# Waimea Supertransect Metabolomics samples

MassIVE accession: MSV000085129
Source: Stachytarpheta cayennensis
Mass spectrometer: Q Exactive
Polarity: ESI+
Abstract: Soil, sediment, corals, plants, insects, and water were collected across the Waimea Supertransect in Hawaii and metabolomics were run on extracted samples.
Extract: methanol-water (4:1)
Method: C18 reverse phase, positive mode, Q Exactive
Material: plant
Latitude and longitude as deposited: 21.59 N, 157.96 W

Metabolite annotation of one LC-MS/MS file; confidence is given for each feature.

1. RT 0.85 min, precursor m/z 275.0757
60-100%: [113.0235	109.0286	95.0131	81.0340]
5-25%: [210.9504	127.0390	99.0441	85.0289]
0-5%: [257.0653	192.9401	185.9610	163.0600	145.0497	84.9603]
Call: C11H15O8+; most likely C11H14O8 as [M+H]+. No structure assigned.
Annotated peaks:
  127.0390 = C6H7O3+
  113.0235 = C5H5O3+
  109.0286 = C6H5O2+
  99.0441 = C5H7O2+
  95.0131 = C5H3O2+
  85.0289 = C4H5O2+
  81.0340 = C5H5O+
Ranked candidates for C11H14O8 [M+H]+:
  O=C(OC1C(O)C(O)C(O)C(O)C1O)c1ccco1 (in silico) (17%)
  O=C(OCC1OC(O)C(O)C(O)C1O)c1ccco1 (in silico) (3%)
  something else (80%)

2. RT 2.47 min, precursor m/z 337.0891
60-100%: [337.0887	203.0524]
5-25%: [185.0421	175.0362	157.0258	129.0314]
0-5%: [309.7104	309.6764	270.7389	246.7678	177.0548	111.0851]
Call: C14H18NaO8+; most likely C14H18O8 as [M+Na]+. No structure assigned. Class: Organooxygen compounds.
Annotated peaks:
  337.0887 = precursor
  203.0524 = C6H12NaO6+
  185.0421 = C6H10NaO5+
  175.0362 = C8H8NaO3+
  157.0258 = C8H6NaO2+
  129.0314 = C7H6NaO+
Ranked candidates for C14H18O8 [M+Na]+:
  Mandelic acid O-Glucopyranoside, O=C(O)C(OC1OC(CO)C(O)C(O)C1O)c1ccccc1 (46%)
  something else (54%)

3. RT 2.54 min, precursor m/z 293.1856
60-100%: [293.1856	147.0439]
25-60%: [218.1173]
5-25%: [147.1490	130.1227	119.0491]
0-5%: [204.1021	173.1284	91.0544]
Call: C16H25N2O3+; most likely C16H24N2O3 as [M+H]+. No structure assigned.
Annotated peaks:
  293.1856 = precursor
  218.1173 = C13H16NO2+
  147.1490 = C7H19N2O+
  147.0439 = C9H7O2+
  130.1227 = C7H16NO+
  119.0491 = C8H7O+
Ranked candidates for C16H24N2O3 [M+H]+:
  O=C(C=Cc1ccc(O)cc1)NCCCCNCCCO (in silico) (7%)
  NCCCCN(CCCO)C(=O)C=Cc1ccc(O)cc1 (in silico) (3%)
  NCCCCNCCCOC(=O)C=Cc1ccc(O)cc1 (in silico) (3%)
  something else (87%)

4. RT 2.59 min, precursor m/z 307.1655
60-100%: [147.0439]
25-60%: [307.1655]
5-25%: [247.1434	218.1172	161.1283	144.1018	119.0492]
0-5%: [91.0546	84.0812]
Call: C16H23N2O4+; most likely C16H22N2O4 as [M+H]+. No structure assigned.
Annotated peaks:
  307.1655 = precursor
  218.1172 = C13H16NO2+
  161.1283 = C7H17N2O2+
  147.0439 = C9H7O2+
  144.1018 = C7H14NO2+
  119.0492 = C8H7O+
  84.0812 = C5H10N+

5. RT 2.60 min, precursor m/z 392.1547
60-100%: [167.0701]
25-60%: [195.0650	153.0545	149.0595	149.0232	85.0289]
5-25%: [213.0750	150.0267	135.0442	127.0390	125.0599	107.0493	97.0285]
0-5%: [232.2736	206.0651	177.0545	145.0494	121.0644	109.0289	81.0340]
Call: C16H26NO10+; most likely C16H22O10 as [M+NH4]+. No structure assigned.
Annotated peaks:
  195.0650 = C10H11O4+
  167.0701 = C9H11O3+
  153.0545 = C8H9O3+
  149.0595 = C9H9O2+
  149.0232 = C8H5O3+
  145.0494 = C6H9O4+
  135.0442 = C8H7O2+
  127.0390 = C6H7O3+
  125.0599 = C7H9O2+
  107.0493 = C7H7O+
  97.0285 = C5H5O2+
  85.0289 = C4H5O2+
